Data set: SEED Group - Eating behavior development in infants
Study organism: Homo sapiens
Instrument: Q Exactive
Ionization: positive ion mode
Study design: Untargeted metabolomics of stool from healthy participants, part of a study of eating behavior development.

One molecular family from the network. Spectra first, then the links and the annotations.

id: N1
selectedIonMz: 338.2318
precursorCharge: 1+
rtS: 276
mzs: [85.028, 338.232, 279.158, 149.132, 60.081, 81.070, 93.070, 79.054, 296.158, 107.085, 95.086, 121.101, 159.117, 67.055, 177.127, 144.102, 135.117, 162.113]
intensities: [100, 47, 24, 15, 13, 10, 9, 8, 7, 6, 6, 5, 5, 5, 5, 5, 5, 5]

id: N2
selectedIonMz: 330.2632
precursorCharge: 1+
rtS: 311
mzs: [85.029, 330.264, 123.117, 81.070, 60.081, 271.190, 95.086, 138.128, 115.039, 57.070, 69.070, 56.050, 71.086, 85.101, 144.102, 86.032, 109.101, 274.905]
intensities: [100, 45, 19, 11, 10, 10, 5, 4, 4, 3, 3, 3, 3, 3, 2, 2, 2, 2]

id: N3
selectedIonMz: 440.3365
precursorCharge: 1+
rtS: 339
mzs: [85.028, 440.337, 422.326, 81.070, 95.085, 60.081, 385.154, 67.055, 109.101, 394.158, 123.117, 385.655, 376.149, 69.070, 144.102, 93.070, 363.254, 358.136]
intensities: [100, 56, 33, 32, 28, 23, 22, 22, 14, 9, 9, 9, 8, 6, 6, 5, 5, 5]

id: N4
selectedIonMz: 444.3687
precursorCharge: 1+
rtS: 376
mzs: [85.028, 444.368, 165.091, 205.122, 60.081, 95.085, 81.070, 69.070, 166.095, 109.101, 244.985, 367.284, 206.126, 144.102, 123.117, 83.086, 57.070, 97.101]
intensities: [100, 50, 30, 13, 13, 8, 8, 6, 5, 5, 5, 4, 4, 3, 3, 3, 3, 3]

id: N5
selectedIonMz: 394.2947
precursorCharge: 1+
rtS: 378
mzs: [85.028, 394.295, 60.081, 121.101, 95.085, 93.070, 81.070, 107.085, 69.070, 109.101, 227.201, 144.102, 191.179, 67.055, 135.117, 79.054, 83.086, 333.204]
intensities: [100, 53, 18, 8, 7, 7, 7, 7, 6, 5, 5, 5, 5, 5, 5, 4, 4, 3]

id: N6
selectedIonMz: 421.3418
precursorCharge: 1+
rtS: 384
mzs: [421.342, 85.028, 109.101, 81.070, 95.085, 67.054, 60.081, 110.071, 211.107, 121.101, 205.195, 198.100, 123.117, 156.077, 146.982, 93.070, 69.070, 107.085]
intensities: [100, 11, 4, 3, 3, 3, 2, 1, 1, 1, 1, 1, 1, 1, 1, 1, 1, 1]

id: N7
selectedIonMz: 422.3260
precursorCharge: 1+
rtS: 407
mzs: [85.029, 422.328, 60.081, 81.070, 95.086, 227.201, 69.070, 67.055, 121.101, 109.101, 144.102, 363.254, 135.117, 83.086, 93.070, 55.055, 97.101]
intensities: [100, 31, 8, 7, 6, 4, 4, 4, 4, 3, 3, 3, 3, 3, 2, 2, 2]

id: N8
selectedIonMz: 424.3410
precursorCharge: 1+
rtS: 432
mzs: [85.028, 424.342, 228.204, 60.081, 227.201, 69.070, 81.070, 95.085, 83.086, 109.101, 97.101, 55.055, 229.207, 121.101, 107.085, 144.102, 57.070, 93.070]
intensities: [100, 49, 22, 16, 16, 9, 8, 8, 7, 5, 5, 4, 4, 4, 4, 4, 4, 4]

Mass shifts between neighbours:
N7 - N5: 28.031 (+C2H4)
N8 - N7: 2.015 (+H2)
N7 - N2: 92.063 (+C7H8)
N4 - N7: 22.043 (+H6O)
N7 - N6: 0.984 (+O -HN)
N3 - N7: 18.010 (+H2O)
N5 - N1: 56.063 (+C4H8)

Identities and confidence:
N7: CAR 18:3, C25H43NO4, [M+H]+; acylcarnitine by its class-specific fragments.
N5: Fragment formulas: 121.101 C9H13+, 85.028 C4H5O2+, 60.081 C3H10N+. Ion formula C23H40NO4+; adduct and structure open. Class: Fatty Acyls. Confidence 1.00.
N8: Ion formula C25H46NO4+; adduct and structure open. Class: Fatty Acyls.
N2: Fragment formulas: 123.117 C9H15+, 85.029 C4H5O2+, 81.070 C6H9+. Fragments are those of a acylcarnitine. Mass fits CAR 11:0, C18H35NO4, as [M+H]+.
N4: CAR 18:0;O, C25H49NO5, [M+H]+; acylcarnitine by its class-specific fragments.
N6: Best ion formula, uncertain: C25H45N2O3+.
N3: [M+H]+ of CAR 18:2;O, C25H45NO5 (rule-based lipid annotation).
N1: Level 3: CAR 12:3 | C19H31NO4 | [M+H]+.
